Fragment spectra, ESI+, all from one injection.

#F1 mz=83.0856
41.0391 | 999 "C3H5+ loss of C3H6" / 42.0339 | 411 / 43.0179 | 371 / 43.0408 | 71 / 43.0536 | 169 "C3H7+ loss of C3H4" / 53.0377 | 84 "C4H5+ loss of C2H6" / 53.9372 | 110 / 54.9479 | 116 / 55.0544 | 640 "C4H7+ loss of C2H4" / 56.0497 | 551 / 56.9825 | 77
-> Ion formula C6H11+; adduct and structure open. Estimated probability 0.94.

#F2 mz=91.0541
41.0393 | 95 "C3H5+ loss of C4H2" / 44.9799 | 75 / 49.9865 | 88 / 55.0173 | 66 / 62.9828 | 130 / 63.0225 | 64 "C5H3+ loss of C2H4" / 65.0391 | 999 "C5H5+ loss of C2H2" / 72.9372 | 60 / 91.0546 | 559 "C7H7+ precursor"
-> Ion formula C7H7+; adduct and structure open. Estimated probability 0.99.

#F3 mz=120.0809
42.0347 | 54 "C2H4N+ loss of C6H6" / 43.0422 | 47 / 55.9348 | 181 / 56.0500 | 44 "C3H6N+ loss of C5H4" / 65.0388 | 144 "C5H5+ loss of C3H5N" / 77.0385 | 815 "C6H5+ loss of C2H5N" / 80.0490 | 51 "C5H6N+ loss of C3H4" / 91.0542 | 333 "C7H7+ loss of CH3N" / 93.0527 | 55 / 93.0690 | 96 "C7H9+ loss of HCN" / 102.0468 | 59 / 103.0547 | 999 "C8H7+ loss of NH3" / 118.0610 | 34 / 120.0799 | 336 "C8H10N+ precursor"
-> Ion formula C8H10N+; adduct and structure open. Estimated probability 1.00.

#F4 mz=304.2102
43.0185 | 42 "C2H3O+" / 55.0541 | 59 "C4H7+" / 60.0821 | 110 / 85.0284 | 999 "C4H5O2+" / 86.0947 | 69 / 110.0689 | 50 / 113.0598 | 74 "C6H9O2+" / 125.0963 | 211 "C8H13O+" / 136.0855 | 46 / 137.0961 | 55 "C9H13O+" / 139.1122 | 63 "C9H15O+" / 149.0929 | 53 / 158.0571 | 55 / 159.0264 | 70 / 181.0285 | 77 / 223.0484 | 70 / 227.1232 | 103 / 304.2140 | 98 "C15H30NO5+ precursor"
-> [M+H]+ of CAR 8:0;O, C15H29NO5 (rule-based lipid annotation).

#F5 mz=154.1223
42.0335 | 43 "C2H4N+" / 43.0181 | 84 "C2H3O+" / 43.0561 | 77 / 55.0536 | 120 "C4H7+ loss of C5H9NO" / 61.9279 | 63 / 67.9345 | 150 / 68.0491 | 129 "C4H6N+ loss of C5H10O" / 68.9416 | 78 / 69.0335 | 154 "C4H5O+ loss of C5H11N" / 69.0690 | 161 "C5H9+ loss of C4H7NO" / 70.0285 | 122 "C3H4NO+ loss of C6H12" / 70.0650 | 657 "C4H8N+ loss of C5H8O" / 82.0136 | 57 / 86.0611 | 198 / 94.9971 | 106 / 97.9322 | 63 / 98.0597 | 999 "C5H8NO+ loss of C4H8" / 154.1212 | 88 "C9H16NO+ precursor"
-> C9H16NO+; most likely C9H15NO as [M+H]+. No structure assigned. Estimated probability 0.92.
Ranked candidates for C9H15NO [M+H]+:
  0.21 1-(3-methylbut-3-enyl)pyrrolidin-2-one, C=C(C)CCN1CCCC1=O
  0.06 1-pent-2-enylpyrrolidin-2-one, CCC=CCN1CCCC1=O
  0.03 1-(3-methylbut-2-enyl)pyrrolidin-2-one, CC(C)=CCN1CCCC1=O
  0.70 other

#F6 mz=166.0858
60.0815 | 62 / 63.9527 | 45 / 77.0358 | 50 / 79.0535 | 127 "C6H7+ loss of C3H5NO2" / 80.9739 | 206 / 81.0457 | 67 / 82.0630 | 43 / 84.0464 | 87 / 93.0684 | 41 / 100.1134 | 91 / 103.0536 | 166 "C8H7+ loss of CH5NO2" / 119.0722 | 67 / 120.0802 | 999 "C8H10N+ loss of CH2O2" / 121.0911 | 112 / 125.0035 | 151 / 133.0890 | 73 / 148.1098 | 78 / 149.0581 | 107
-> C9H12NO2+; most likely C9H11NO2 as [M+H]+. No structure assigned. Estimated probability 0.97.
Ranked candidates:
  0.22 Phenylalanine, NC(Cc1ccccc1)C(=O)O as [M+H]+
  0.07 Cinnamic acid, O=C(O)C=Cc1ccccc1 as [M+NH4]+
  0.71 other

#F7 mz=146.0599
57.9349 | 350 / 59.9300 | 69 / 67.9354 | 137 / 74.0964 | 94 / 80.0472 | 43 / 81.0323 | 36 / 83.0871 | 47 / 88.9806 | 80 / 89.1178 | 69 / 90.9039 | 56 / 91.0546 | 337 "C7H7+ loss of C2HNO" / 96.9390 | 54 / 101.0379 | 36 "C8H5+ loss of CH3NO" / 116.0471 | 42 / 117.0562 | 120 "C8H7N+•" / 118.0645 | 350 "C8H8N+ loss of CO" / 128.0490 | 287 "C9H6N+ loss of H2O" / 146.0600 | 999 "C9H8NO+ precursor"
-> Ion formula C9H8NO+; adduct and structure open. Estimated probability 1.00.

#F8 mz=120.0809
42.0339 | 54 "C2H4N+ loss of C6H6" / 51.0236 | 58 "C4H3+ loss of C4H7N" / 55.9345 | 151 / 60.0710 | 39 / 62.9820 | 31 / 65.0392 | 167 "C5H5+ loss of C3H5N" / 67.0286 | 33 / 74.0067 | 48 / 77.0387 | 780 "C6H5+ loss of C2H5N" / 78.9307 | 32 / 91.0538 | 498 "C7H7+ loss of CH3N" / 93.0699 | 74 "C7H9+ loss of HCN" / 94.0406 | 39 / 103.0543 | 999 "C8H7+ loss of NH3" / 120.0816 | 274 "C8H10N+ precursor"
-> Ion formula C8H10N+; adduct and structure open. Estimated probability 1.00.

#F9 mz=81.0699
41.0392 | 999 "C3H5+ loss of C3H4" / 53.0391 | 632 "C4H5+ loss of C2H4" / 54.0767 | 64 / 62.9623 | 301 / 66.0460 | 49 / 77.0387 | 193 / 79.0527 | 475 / 81.0722 | 187
-> Ion formula C6H9+; adduct and structure open. May be an in-source fragment. Estimated probability 0.98.

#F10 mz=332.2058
60.0811 | 213 "C3H10N+" / 85.0284 | 548 "C4H5O2+" / 97.1013 | 106 "C7H13+" / 107.0869 | 60 / 109.0999 | 58 / 113.0957 | 42 "C7H13O+" / 125.0960 | 611 "C8H13O+" / 143.1081 | 43 / 144.0997 | 84 / 153.0902 | 296 "C9H13O2+" / 167.0780 | 57 / 171.1005 | 999 "C9H15O3+" / 172.1021 | 44 / 193.0614 | 41 / 213.0844 | 61 / 227.1238 | 56 / 255.1213 | 120 "C13H19O5+ loss of C3H11NO" / 332.2066 | 476 "C16H30NO6+ precursor"
-> Level 3: CAR 9:1;O2 | C16H29NO6 | [M+H]+.

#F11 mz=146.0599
43.0189 | 196 / 51.9403 | 90 / 57.9346 | 626 / 59.9311 | 209 / 59.9414 | 132 / 60.9855 | 129 / 65.0390 | 241 "C5H5+ loss of C4H3NO" / 67.9343 | 196 / 77.0369 | 110 / 91.0536 | 999 "C7H7+ loss of C2HNO" / 101.0377 | 97 "C8H5+ loss of CH3NO" / 104.0478 | 109 / 116.0486 | 117 "C8H6N+ loss of CH2O" / 117.0566 | 649 "C8H7N+•" / 118.0639 | 811 "C8H8N+ loss of CO" / 128.0496 | 413 "C9H6N+ loss of H2O" / 129.0507 | 105 / 146.0592 | 579 "C9H8NO+ precursor"
-> Ion formula C9H8NO+; adduct and structure open. Estimated probability 1.00.

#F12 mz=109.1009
41.0392 | 548 "C3H5+ loss of C5H8" / 53.0391 | 319 "C4H5+ loss of C4H8" / 54.9858 | 137 / 55.0421 | 177 / 55.0547 | 256 "C4H7+ loss of C4H6" / 56.9660 | 185 / 65.0392 | 129 "C5H5+ loss of C3H8" / 66.0476 | 163 / 67.0548 | 999 "C5H7+ loss of C3H6" / 79.0543 | 154 "C6H7+ loss of C2H6" / 80.0501 | 177 / 81.0576 | 92 / 81.0711 | 273 / 82.9817 | 120 / 92.0479 | 164 / 93.0590 | 391 / 94.0402 | 124 / 109.0997 | 132 "C8H13+ precursor"
-> Ion formula C8H13+; adduct and structure open. Estimated probability 0.95.

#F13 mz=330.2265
43.0543 | 147 "C3H7+" / 46.0660 | 209 "C2H8N+" / 60.0811 | 243 "C3H10N+" / 67.0541 | 289 "C5H7+" / 69.0709 | 161 / 81.0689 | 154 "C6H9+" / 85.0282 | 999 "C4H5O2+" / 85.0630 | 141 / 109.0998 | 198 / 129.1022 | 174 / 141.1253 | 401 / 157.0448 | 133 / 169.1213 | 128 "C10H17O2+" / 183.8397 | 115 / 253.1360 | 116 / 271.1530 | 179 "C14H23O5+ loss of C3H9N" / 303.1542 | 175 / 330.2221 | 715
-> Lipid: CAR 10:1;O (C17H31NO5, [M+H]+).

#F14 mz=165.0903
43.0186 | 998 "C2H3O+" / 53.0378 | 248 "C4H5+" / 55.0184 | 354 "C3H3O+" / 67.0534 | 537 "C5H7+ loss of C5H6O2" / 79.0540 | 506 "C6H7+ loss of C4H6O2" / 83.0482 | 302 "C5H7O+ loss of C5H6O" / 84.9590 | 244 / 91.0532 | 451 "C7H7+ loss of C3H6O2" / 103.0532 | 456 "C8H7+ loss of C2H6O2" / 105.0705 | 432 "C8H9+ loss of C2H4O2" / 107.0863 | 271 "C8H11+ loss of C2H2O2" / 109.1041 | 251 / 121.0639 | 380 "C8H9O+ loss of C2H4O" / 122.0589 | 321 / 122.0689 | 259 / 123.0797 | 999 "C8H11O+ loss of C2H2O" / 128.0603 | 397 / 147.0934 | 408
-> Ion formula C10H13O2+; adduct and structure open. Estimated probability 0.99.
Ranked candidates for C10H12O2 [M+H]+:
  0.10 CC1=C2CCC(C)C=C2OC1=O
  0.90 other

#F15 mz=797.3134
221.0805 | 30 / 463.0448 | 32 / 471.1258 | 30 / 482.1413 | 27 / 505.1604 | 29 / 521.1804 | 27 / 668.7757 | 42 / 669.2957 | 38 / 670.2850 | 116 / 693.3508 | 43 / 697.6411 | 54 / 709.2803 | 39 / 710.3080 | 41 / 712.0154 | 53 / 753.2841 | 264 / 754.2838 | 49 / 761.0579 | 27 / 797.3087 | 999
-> Unknown.

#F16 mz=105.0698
46.9863 | 44 / 51.0229 | 569 "C4H3+ loss of C4H6" / 60.9854 | 56 / 65.0397 | 48 / 77.0388 | 999 "C6H5+ loss of C2H4" / 79.0546 | 126 "C6H7+ loss of C2H2" / 88.9908 | 38 / 103.0549 | 116 / 105.0702 | 119 "C8H9+ precursor"
-> Ion formula C8H9+; adduct and structure open. Estimated probability 1.00.

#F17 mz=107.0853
50.9887 | 65 / 53.0387 | 158 "C4H5+ loss of C4H6" / 55.0543 | 97 "C4H7+ loss of C4H4" / 60.9871 | 49 / 62.9876 | 77 / 65.0394 | 442 "C5H5+ loss of C3H6" / 67.0548 | 98 "C5H7+ loss of C3H4" / 71.9286 | 168 / 77.0384 | 440 "C6H5+ loss of C2H6" / 79.0365 | 70 / 79.0532 | 210 "C6H7+ loss of C2H4" / 80.0487 | 107 / 88.9637 | 104 / 91.0541 | 999 "C7H7+ loss of CH4"
-> Ion formula C8H11+; adduct and structure open. May be an in-source fragment. Estimated probability 0.98.

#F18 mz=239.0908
43.0180 | 160 "C2H3O+" / 45.0346 | 130 / 55.0186 | 272 "C3H3O+" / 77.0400 | 156 / 85.0296 | 105 / 93.0698 | 92 "C7H9+" / 97.1011 | 149 / 123.0798 | 111 "C8H11O+" / 127.0761 | 99 / 147.0821 | 198 / 149.0962 | 79 "C10H13O+ loss of C2H2O4" / 162.0294 | 81 / 175.0755 | 207 "C11H11O2+ loss of CH2O2 + H2O" / 179.0689 | 999 "C10H11O3+ loss of C2H4O2" / 181.0815 | 109 / 193.0849 | 797 "C11H13O3+ loss of CH2O2" / 195.0961 | 111 / 221.0791 | 153
-> Ion formula C12H15O5+; adduct and structure open. Estimated probability 0.99.

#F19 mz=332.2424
46.0659 | 51 "C2H8N+" / 60.0813 | 107 "C3H10N+" / 67.0537 | 41 "C5H7+" / 70.0645 | 45 "C4H8N+" / 85.0283 | 999 "C4H5O2+" / 87.1000 | 57 / 135.1159 | 103 "C10H15+" / 144.0997 | 43 / 153.0869 | 61 / 153.1252 | 154 / 164.8677 | 38 / 171.1348 | 56 / 215.1161 | 59 / 230.1243 | 37 / 255.1597 | 85 / 286.1041 | 77 / 314.0989 | 189 / 332.2406 | 202 "C17H34NO5+ precursor"
-> acylcarnitine; CAR 10:0;O; C17H33NO5; [M+H]+.

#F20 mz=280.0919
41.0392 | 66 "C3H5+" / 45.0347 | 120 / 67.0535 | 98 "C5H7+" / 86.0955 | 156 "C5H12N+" / 102.0905 | 97 "C5H12NO+" / 104.1067 | 493 "C5H14NO+ choline" / 109.0993 | 35 / 136.9087 | 48 / 149.0581 | 61 / 154.9908 | 55 / 164.0099 | 38 / 164.8484 | 48 / 167.0681 | 56 / 218.0237 | 81 / 221.0171 | 999 "C5H11NaO6P+ loss of C3H9N" / 246.9635 | 52
-> C8H20NO6P, seen as [M+Na]+; assigned to Glycero-3-phosphocholine, C[N+](C)(C)CCOP(=O)([O-])OCC(O)CO. Estimated probability 0.93.
Ranked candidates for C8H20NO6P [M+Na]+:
  0.93 Glycero-3-phosphocholine, C[N+](C)(C)CCOP(=O)([O-])OCC(O)CO
  0.07 other

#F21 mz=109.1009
41.0391 | 999 "C3H5+ loss of C5H8" / 43.0552 | 401 / 53.0387 | 296 "C4H5+ loss of C4H8" / 55.0540 | 285 "C4H7+ loss of C4H6" / 65.0389 | 174 "C5H5+ loss of C3H8" / 67.0547 | 885 "C5H7+ loss of C3H6" / 69.0329 | 288 / 69.0678 | 124 / 70.9797 | 149 / 77.0380 | 209 / 79.0545 | 606 "C6H7+ loss of C2H6" / 80.0483 | 44 / 80.0606 | 77 / 80.9432 | 117 / 81.0693 | 376 "C6H9+ loss of C2H4" / 81.9350 | 101 / 92.0489 | 288 / 94.0739 | 95
-> Ion formula C8H13+; adduct and structure open. Estimated probability 0.99.

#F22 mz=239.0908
57.0334 | 145 "C3H5O+" / 69.0325 | 336 "C4H5O+" / 91.0546 | 205 "C7H7+" / 106.9953 | 152 / 119.0861 | 183 "C9H11+" / 132.0562 | 169 "C9H8O+•" / 133.0629 | 141 / 137.0934 | 142 / 148.1128 | 159 / 151.1104 | 191 / 154.0630 | 199 "C8H10O3+•" / 163.0731 | 131 / 172.9752 | 192 / 175.0719 | 188 / 179.0701 | 801 "C10H11O3+ loss of C2H4O2" / 190.0580 | 183 / 193.0854 | 999 "C11H13O3+ loss of CH2O2" / 221.0709 | 147
-> Ion formula C12H15O5+; adduct and structure open. Estimated probability 0.99.

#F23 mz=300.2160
60.0811 | 157 "C3H10N+" / 85.0277 | 999 "C4H5O2+" / 91.0527 | 66 / 99.0426 | 121 / 111.1143 | 72 / 139.1101 | 161 / 144.1007 | 78 "C7H14NO2+" / 161.1315 | 73 "C12H17+" / 164.8702 | 73 / 226.0703 | 103 / 227.1177 | 153 / 228.1927 | 69 / 238.0892 | 71 / 241.0944 | 300 / 241.1421 | 123 "C13H21O4+ loss of C3H9N" / 255.1106 | 390 / 283.1039 | 72 / 300.2168 | 109 "C16H30NO4+ precursor"
-> CAR 9:1, C16H29NO4, [M+H]+; acylcarnitine by its class-specific fragments.

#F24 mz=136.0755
41.0388 | 214 "C3H5+ loss of C5H5NO" / 44.0139 | 189 "CH2NO+ loss of C7H8" / 44.0506 | 328 / 55.0176 | 314 "C3H3O+ loss of C5H7N" / 60.9862 | 264 / 67.0032 | 214 / 67.0534 | 212 "C5H7+ loss of C3H3NO" / 68.0494 | 494 "C4H6N+ loss of C4H4O" / 79.9425 | 267 / 80.0475 | 250 / 81.0454 | 404 / 81.0692 | 256 "C6H9+ loss of C2HNO" / 91.0540 | 999 "C7H7+ loss of CH3NO" / 93.0560 | 924 / 94.0645 | 509 "C6H8N+ loss of C2H2O" / 108.0805 | 774 "C7H10N+ loss of CO" / 119.0374 | 319 / 121.0481 | 141
-> Ion formula C8H10NO+; adduct and structure open. Estimated probability 0.99.

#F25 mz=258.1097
55.0177 | 33 / 60.0809 | 47 "C3H10N+" / 69.0683 | 34 / 86.0962 | 115 "C5H12N+" / 104.1068 | 999 "C5H14NO+" / 124.9996 | 131 "C2H6O4P+" / 184.0706 | 49
-> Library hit: Glycero-3-phosphocholine; C8H21NO6P; [M]+; C[N+](C)(C)CCOP(=O)(O)OCC(O)CO. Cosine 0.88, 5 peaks.

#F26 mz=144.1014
42.0421 | 88 / 51.9402 | 110 / 55.9344 | 401 / 57.9341 | 115 / 58.0653 | 361 "C3H8N+ loss of C4H6O2" / 58.9420 | 80 / 59.0731 | 296 / 59.9300 | 73 / 67.9351 | 160 / 72.0811 | 79 "C4H10N+ loss of C3H4O2" / 83.9300 | 411 / 84.0809 | 999 "C5H10N+ loss of C2H4O2" / 84.9607 | 101 / 89.0385 | 72 / 98.0955 | 124 "C6H12N+ loss of CH2O2" / 116.0501 | 493 / 129.0775 | 151 / 144.1026 | 175 "C7H14NO2+ precursor"
-> Ion formula C7H14NO2+; adduct and structure open. May be an in-source fragment. Estimated probability 0.94.

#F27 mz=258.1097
45.0578 | 35 / 58.0661 | 62 / 60.0813 | 51 "C3H10N+" / 79.9828 | 37 / 81.0690 | 35 / 86.0958 | 187 "C5H12N+" / 93.0677 | 39 / 104.1069 | 999 "C5H14NO+" / 117.0703 | 73 / 119.8737 | 40 / 124.9990 | 183 "C2H6O4P+" / 141.0564 | 30 / 164.8744 | 36 / 184.0725 | 136 "C5H15NO4P+ loss of C3H6O2" / 184.8659 | 72 / 185.0803 | 35 / 186.9219 | 35
-> [M]+ of C8H21NO6P. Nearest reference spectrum Glycero-3-phosphocholine, C[N+](C)(C)CCOP(=O)(O)OCC(O)CO; the fit is partial, so an isomer is as likely. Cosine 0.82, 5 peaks.

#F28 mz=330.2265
57.0695 | 587 "C4H9+" / 60.0429 | 68 / 60.0812 | 219 "C3H10N+" / 85.0282 | 999 "C4H5O2+" / 87.0729 | 122 / 100.1109 | 83 "C6H14N+" / 109.1003 | 78 "C8H13+" / 127.1112 | 536 "C8H15O+" / 141.0895 | 116 / 195.8835 | 83 / 229.0679 | 93 / 239.0832 | 82 / 255.7763 | 83 / 271.1552 | 64 / 285.0919 | 86 / 313.0820 | 78 / 315.0949 | 76 / 330.2280 | 553 "C17H32NO5+ precursor"
-> Lipid: CAR 10:1;O (C17H31NO5, [M+H]+). Only the carbons, unsaturation and extra oxygens of the chain are known.

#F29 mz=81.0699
41.0391 | 625 "C3H5+ loss of C3H4" / 53.0389 | 999 "C4H5+ loss of C2H4" / 62.9634 | 360 / 79.0536 | 958 / 81.0689 | 524 "C6H9+ precursor"
-> Ion formula C6H9+; adduct and structure open. Estimated probability 0.95.

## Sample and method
Organism: Homo sapiens
Acquired on: 6545 Q-TOF LC/MS
Study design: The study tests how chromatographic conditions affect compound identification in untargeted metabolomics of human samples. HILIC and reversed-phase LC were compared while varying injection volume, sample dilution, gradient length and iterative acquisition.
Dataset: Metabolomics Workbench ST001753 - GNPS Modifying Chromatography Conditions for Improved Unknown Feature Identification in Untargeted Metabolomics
